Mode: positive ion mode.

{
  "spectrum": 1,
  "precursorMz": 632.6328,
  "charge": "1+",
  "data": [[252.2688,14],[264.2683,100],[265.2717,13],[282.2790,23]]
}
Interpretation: Lipid: Cer 18:1;O2/24:0 (C42H83NO3, [M+H-H2O]+). RT = 25.3 min.
Peak formulas, by exact mass: m/z 282.2790 C18H36NO+ | m/z 264.2683 C18H34N+ | m/z 252.2688 C17H34N+

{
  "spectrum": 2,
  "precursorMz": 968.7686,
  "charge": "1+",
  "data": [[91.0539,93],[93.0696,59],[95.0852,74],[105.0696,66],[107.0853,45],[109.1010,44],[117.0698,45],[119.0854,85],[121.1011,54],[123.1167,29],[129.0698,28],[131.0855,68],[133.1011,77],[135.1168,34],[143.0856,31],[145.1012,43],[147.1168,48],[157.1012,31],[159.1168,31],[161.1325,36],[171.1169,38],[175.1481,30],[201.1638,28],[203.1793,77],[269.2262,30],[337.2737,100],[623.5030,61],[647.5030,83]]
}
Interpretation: Lipid: TG 60:12 (C63H98O6, [M+NH4]+). Only the total of carbons and double bonds is known. RT = 26.4 min.
Peak formulas, by exact mass: m/z 647.5030 C43H67O4+ | m/z 623.5030 C41H67O4+ | m/z 337.2737 C21H37O3+ | m/z 269.2262 C20H29+ | m/z 203.1793 C15H23+ | m/z 201.1638 C15H21+ | m/z 175.1481 C13H19+ | m/z 171.1169 C13H15+ | m/z 161.1325 C12H17+ | m/z 159.1168 C12H15+ | m/z 157.1012 C12H13+ | m/z 147.1168 C11H15+ | m/z 145.1012 C11H13+ | m/z 143.0856 C11H11+ | m/z 135.1168 C10H15+ | m/z 133.1011 C10H13+ | m/z 131.0855 C10H11+ | m/z 129.0698 C10H9+ | m/z 123.1167 C9H15+ | m/z 121.1011 C9H13+ | m/z 119.0854 C9H11+ | m/z 117.0698 C9H9+ | m/z 109.1010 C8H13+ | m/z 107.0853 C8H11+ | m/z 105.0696 C8H9+ | m/z 95.0852 C7H11+ | m/z 93.0696 C7H9+ | m/z 91.0539 C7H7+

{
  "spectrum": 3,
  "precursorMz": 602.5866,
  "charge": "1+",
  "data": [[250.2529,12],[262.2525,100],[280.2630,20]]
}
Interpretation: Composition C40H76NO2+; not identified further. RT = 23.7 min.
Peak formulas, by exact mass: m/z 280.2630 C18H34NO+ | m/z 262.2525 C18H32N+ | m/z 250.2529 C17H32N+

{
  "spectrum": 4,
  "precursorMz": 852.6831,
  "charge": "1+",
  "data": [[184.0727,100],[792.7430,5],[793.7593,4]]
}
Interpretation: ether phosphatidylcholine; PC O-42:4; C50H94NO7P; [M+H]+. RT = 24.0 min.
Peak formulas, by exact mass: m/z 184.0727 C5H15NO4P+

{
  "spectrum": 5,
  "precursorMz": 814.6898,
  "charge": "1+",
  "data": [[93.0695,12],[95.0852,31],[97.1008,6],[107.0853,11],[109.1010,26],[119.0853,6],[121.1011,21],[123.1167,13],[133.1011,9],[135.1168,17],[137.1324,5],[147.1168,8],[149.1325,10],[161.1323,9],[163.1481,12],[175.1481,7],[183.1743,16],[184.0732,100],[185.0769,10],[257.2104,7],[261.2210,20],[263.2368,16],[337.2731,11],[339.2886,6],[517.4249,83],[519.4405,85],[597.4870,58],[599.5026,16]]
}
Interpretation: Level 3: TG 48:5 | C51H88O6 | [M+NH4]+. RT = 25.8 min.
Peak formulas, by exact mass: m/z 599.5026 C39H67O4+ | m/z 597.4870 C39H65O4+ | m/z 519.4405 C33H59O4+ | m/z 517.4249 C33H57O4+ | m/z 339.2886 C21H39O3+ | m/z 337.2731 C21H37O3+ | m/z 263.2368 C18H31O+ | m/z 261.2210 C18H29O+ | m/z 257.2104 C15H29O3+ | m/z 183.1743 C12H23O+ | m/z 175.1481 C13H19+ | m/z 163.1481 C12H19+ | m/z 161.1323 C12H17+ | m/z 149.1325 C11H17+ | m/z 147.1168 C11H15+ | m/z 137.1324 C10H17+ | m/z 135.1168 C10H15+ | m/z 133.1011 C10H13+ | m/z 123.1167 C9H15+ | m/z 121.1011 C9H13+ | m/z 119.0853 C9H11+ | m/z 109.1010 C8H13+ | m/z 107.0853 C8H11+ | m/z 97.1008 C7H13+ | m/z 95.0852 C7H11+ | m/z 93.0695 C7H9+

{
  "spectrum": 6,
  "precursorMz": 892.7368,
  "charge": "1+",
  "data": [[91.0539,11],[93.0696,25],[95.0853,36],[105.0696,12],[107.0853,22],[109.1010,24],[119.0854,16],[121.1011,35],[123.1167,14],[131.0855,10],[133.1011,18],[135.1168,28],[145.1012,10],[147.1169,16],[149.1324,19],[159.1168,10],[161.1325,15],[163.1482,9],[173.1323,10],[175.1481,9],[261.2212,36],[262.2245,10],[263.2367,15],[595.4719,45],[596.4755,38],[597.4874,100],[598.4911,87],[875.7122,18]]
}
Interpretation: Lipid: TG 54:8 (C57H94O6, [M+NH4]+). RT = 26.0 min.
Peak formulas, by exact mass: m/z 875.7122 C57H95O6+ | m/z 597.4874 C39H65O4+ | m/z 595.4719 C39H63O4+ | m/z 263.2367 C18H31O+ | m/z 261.2212 C18H29O+ | m/z 175.1481 C13H19+ | m/z 173.1323 C13H17+ | m/z 163.1482 C12H19+ | m/z 161.1325 C12H17+ | m/z 159.1168 C12H15+ | m/z 149.1324 C11H17+ | m/z 147.1169 C11H15+ | m/z 145.1012 C11H13+ | m/z 135.1168 C10H15+ | m/z 133.1011 C10H13+ | m/z 131.0855 C10H11+ | m/z 123.1167 C9H15+ | m/z 121.1011 C9H13+ | m/z 119.0854 C9H11+ | m/z 109.1010 C8H13+ | m/z 107.0853 C8H11+ | m/z 105.0696 C8H9+ | m/z 95.0853 C7H11+ | m/z 93.0696 C7H9+ | m/z 91.0539 C7H7+

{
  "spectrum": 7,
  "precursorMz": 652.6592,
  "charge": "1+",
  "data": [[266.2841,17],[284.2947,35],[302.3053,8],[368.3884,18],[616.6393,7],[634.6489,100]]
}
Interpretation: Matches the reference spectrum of Cer 42:0;O2: C42H85NO3, ion [M+H]+. RT = 25.6 min.
Peak formulas, by exact mass: m/z 634.6489 C42H84NO2+ | m/z 616.6393 C42H82NO+ | m/z 368.3884 C24H50NO+ | m/z 302.3053 C18H40NO2+ | m/z 284.2947 C18H38NO+ | m/z 266.2841 C18H36N+

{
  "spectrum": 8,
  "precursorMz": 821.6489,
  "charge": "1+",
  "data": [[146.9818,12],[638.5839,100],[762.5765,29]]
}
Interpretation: C46H91N2NaO6P+; most likely C46H91N2O6P as [M+Na]+. No structure assigned. Likely class: Sphingolipids. RT = 22.9 min.
Peak formulas, by exact mass: m/z 762.5765 C43H82NNaO6P+ | m/z 146.9818 C2H5NaO4P+

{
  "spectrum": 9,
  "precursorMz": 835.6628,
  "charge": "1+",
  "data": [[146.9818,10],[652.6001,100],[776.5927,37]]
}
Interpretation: Lipid SM 42:2;O2 (C47H93N2O6P, [M+Na]+); chains and positions are not fixed. RT = 23.4 min.
Peak formulas, by exact mass: m/z 776.5927 C44H84NNaO6P+ | m/z 146.9818 C2H5NaO4P+

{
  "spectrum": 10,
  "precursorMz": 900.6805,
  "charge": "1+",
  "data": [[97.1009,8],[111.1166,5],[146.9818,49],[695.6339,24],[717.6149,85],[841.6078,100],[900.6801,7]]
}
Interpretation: C52H96NNaO7P+; most likely C52H96NO7P as [M+Na]+. No structure assigned. Likely class: Glycerophospholipids. RT = 24.0 min.
Peak formulas, by exact mass: m/z 900.6801 C52H96NNaO7P+ (precursor) | m/z 841.6078 C49H87NaO7P+ | m/z 695.6339 C47H83O3+ | m/z 146.9818 C2H5NaO4P+ | m/z 111.1166 C8H15+ | m/z 97.1009 C7H13+

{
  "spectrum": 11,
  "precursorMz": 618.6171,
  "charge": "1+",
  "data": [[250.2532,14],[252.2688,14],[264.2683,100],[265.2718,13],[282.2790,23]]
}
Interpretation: Composition C41H80NO2+; not identified further. RT = 24.9 min.
Peak formulas, by exact mass: m/z 282.2790 C18H36NO+ | m/z 264.2683 C18H34N+ | m/z 252.2688 C17H34N+ | m/z 250.2532 C17H32N+

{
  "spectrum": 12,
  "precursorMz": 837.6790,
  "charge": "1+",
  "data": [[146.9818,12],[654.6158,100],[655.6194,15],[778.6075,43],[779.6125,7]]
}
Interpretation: C47H95N2NaO6P+; most likely C47H95N2O6P as [M+Na]+. No structure assigned. Likely class: Sphingolipids. RT = 24.2 min.
Peak formulas, by exact mass: m/z 778.6075 C44H86NNaO6P+ | m/z 146.9818 C2H5NaO4P+

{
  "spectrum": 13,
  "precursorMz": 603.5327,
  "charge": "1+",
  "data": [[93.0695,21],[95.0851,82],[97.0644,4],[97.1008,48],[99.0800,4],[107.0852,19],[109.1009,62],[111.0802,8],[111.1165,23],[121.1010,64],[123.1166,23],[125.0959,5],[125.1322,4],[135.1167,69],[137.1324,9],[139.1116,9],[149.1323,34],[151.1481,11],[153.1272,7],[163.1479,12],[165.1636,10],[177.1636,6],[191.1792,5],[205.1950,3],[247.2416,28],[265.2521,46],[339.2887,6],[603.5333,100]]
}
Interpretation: Composition C39H71O4+; not identified further. RT = 23.4 min.
Peak formulas, by exact mass: m/z 603.5333 C39H71O4+ (precursor) | m/z 339.2887 C21H39O3+ | m/z 265.2521 C18H33O+ | m/z 247.2416 C18H31+ | m/z 205.1950 C15H25+ | m/z 191.1792 C14H23+ | m/z 177.1636 C13H21+ | m/z 165.1636 C12H21+ | m/z 163.1479 C12H19+ | m/z 153.1272 C10H17O+ | m/z 151.1481 C11H19+ | m/z 149.1323 C11H17+ | m/z 139.1116 C9H15O+ | m/z 137.1324 C10H17+ | m/z 135.1167 C10H15+ | m/z 125.1322 C9H17+ | m/z 125.0959 C8H13O+ | m/z 123.1166 C9H15+ | m/z 121.1010 C9H13+ | m/z 111.1165 C8H15+ | m/z 111.0802 C7H11O+ | m/z 109.1009 C8H13+ | m/z 107.0852 C8H11+ | m/z 99.0800 C6H11O+ | m/z 97.1008 C7H13+ | m/z 97.0644 C6H9O+ | m/z 95.0851 C7H11+ | m/z 93.0695 C7H9+

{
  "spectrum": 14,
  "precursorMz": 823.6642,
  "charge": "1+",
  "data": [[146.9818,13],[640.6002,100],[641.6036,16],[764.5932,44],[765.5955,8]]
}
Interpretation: C46H93N2NaO6P+; most likely C46H93N2O6P as [M+Na]+. No structure assigned. Likely class: Sphingolipids. RT = 23.8 min.
Peak formulas, by exact mass: m/z 764.5932 C43H84NNaO6P+ | m/z 146.9818 C2H5NaO4P+

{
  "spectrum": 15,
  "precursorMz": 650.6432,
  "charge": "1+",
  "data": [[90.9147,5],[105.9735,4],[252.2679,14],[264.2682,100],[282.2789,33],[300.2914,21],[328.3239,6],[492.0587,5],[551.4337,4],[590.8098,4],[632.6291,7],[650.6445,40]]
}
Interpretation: ceramide; Cer 18:1;O2/24:0; C42H83NO3; [M+H]+. RT = 25.3 min.
Peak formulas, by exact mass: m/z 650.6445 C42H84NO3+ (precursor) | m/z 282.2789 C18H36NO+ | m/z 264.2682 C18H34N+ | m/z 252.2679 C17H34N+

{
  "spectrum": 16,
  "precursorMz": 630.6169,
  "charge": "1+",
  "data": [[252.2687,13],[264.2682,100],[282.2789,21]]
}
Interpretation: Composition C42H80NO2+; not identified further. RT = 24.5 min.
Peak formulas, by exact mass: m/z 282.2789 C18H36NO+ | m/z 264.2682 C18H34N+ | m/z 252.2687 C17H34N+

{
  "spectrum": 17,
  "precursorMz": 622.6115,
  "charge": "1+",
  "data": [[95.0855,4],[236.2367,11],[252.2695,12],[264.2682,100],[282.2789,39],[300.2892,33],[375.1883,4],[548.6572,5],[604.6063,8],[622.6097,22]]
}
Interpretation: Fragments are those of a ceramide. Mass fits Cer 18:1;O2/22:0, C40H79NO3, as [M+H]+. RT = 24.5 min.
Peak formulas, by exact mass: m/z 622.6097 C40H80NO3+ (precursor) | m/z 300.2892 C18H38NO2+ | m/z 282.2789 C18H36NO+ | m/z 264.2682 C18H34N+ | m/z 236.2367 C16H30N+ | m/z 95.0855 C7H11+

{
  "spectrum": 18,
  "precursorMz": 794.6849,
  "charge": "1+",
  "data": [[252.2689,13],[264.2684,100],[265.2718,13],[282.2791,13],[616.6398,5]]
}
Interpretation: C48H92NO7+; most likely C48H93NO8 as [M+H-H2O]+. No structure assigned. RT = 24.4 min.
Peak formulas, by exact mass: m/z 616.6398 C42H82NO+ | m/z 282.2791 C18H36NO+ | m/z 264.2684 C18H34N+ | m/z 252.2689 C17H34N+

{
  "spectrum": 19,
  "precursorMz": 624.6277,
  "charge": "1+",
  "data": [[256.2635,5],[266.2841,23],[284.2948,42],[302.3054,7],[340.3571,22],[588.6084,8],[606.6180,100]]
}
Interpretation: [M+H]+ of Cer 40:0;O2, C40H81NO3; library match, given at the level the spectrum supports. Belongs to ceramide. RT = 24.9 min.
Peak formulas, by exact mass: m/z 606.6180 C40H80NO2+ | m/z 588.6084 C40H78NO+ | m/z 340.3571 C22H46NO+ | m/z 302.3054 C18H40NO2+ | m/z 284.2948 C18H38NO+ | m/z 266.2841 C18H36N+ | m/z 256.2635 C16H34NO+

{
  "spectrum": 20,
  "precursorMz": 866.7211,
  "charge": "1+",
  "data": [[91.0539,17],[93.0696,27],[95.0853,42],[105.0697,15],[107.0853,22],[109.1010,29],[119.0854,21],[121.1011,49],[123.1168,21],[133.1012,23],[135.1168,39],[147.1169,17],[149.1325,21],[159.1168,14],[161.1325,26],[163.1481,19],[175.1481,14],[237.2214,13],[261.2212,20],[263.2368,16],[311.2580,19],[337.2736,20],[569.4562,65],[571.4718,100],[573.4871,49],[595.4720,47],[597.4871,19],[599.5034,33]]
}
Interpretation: Lipid: TG 52:7 (C55H92O6, [M+NH4]+). RT = 26.0 min.
Peak formulas, by exact mass: m/z 599.5034 C39H67O4+ | m/z 597.4871 C39H65O4+ | m/z 595.4720 C39H63O4+ | m/z 573.4871 C37H65O4+ | m/z 571.4718 C37H63O4+ | m/z 569.4562 C37H61O4+ | m/z 337.2736 C21H37O3+ | m/z 311.2580 C19H35O3+ | m/z 263.2368 C18H31O+ | m/z 261.2212 C18H29O+ | m/z 237.2214 C16H29O+ | m/z 175.1481 C13H19+ | m/z 163.1481 C12H19+ | m/z 161.1325 C12H17+ | m/z 159.1168 C12H15+ | m/z 149.1325 C11H17+ | m/z 147.1169 C11H15+ | m/z 135.1168 C10H15+ | m/z 133.1012 C10H13+ | m/z 123.1168 C9H15+ | m/z 121.1011 C9H13+ | m/z 119.0854 C9H11+ | m/z 109.1010 C8H13+ | m/z 107.0853 C8H11+ | m/z 105.0697 C8H9+ | m/z 95.0853 C7H11+ | m/z 93.0696 C7H9+ | m/z 91.0539 C7H7+

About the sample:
Species: Homo sapiens
MS platform: LTQ Velos ETD
Method: LC-MS/MS lipidomics positive mode
Material: blood plasma
Clinical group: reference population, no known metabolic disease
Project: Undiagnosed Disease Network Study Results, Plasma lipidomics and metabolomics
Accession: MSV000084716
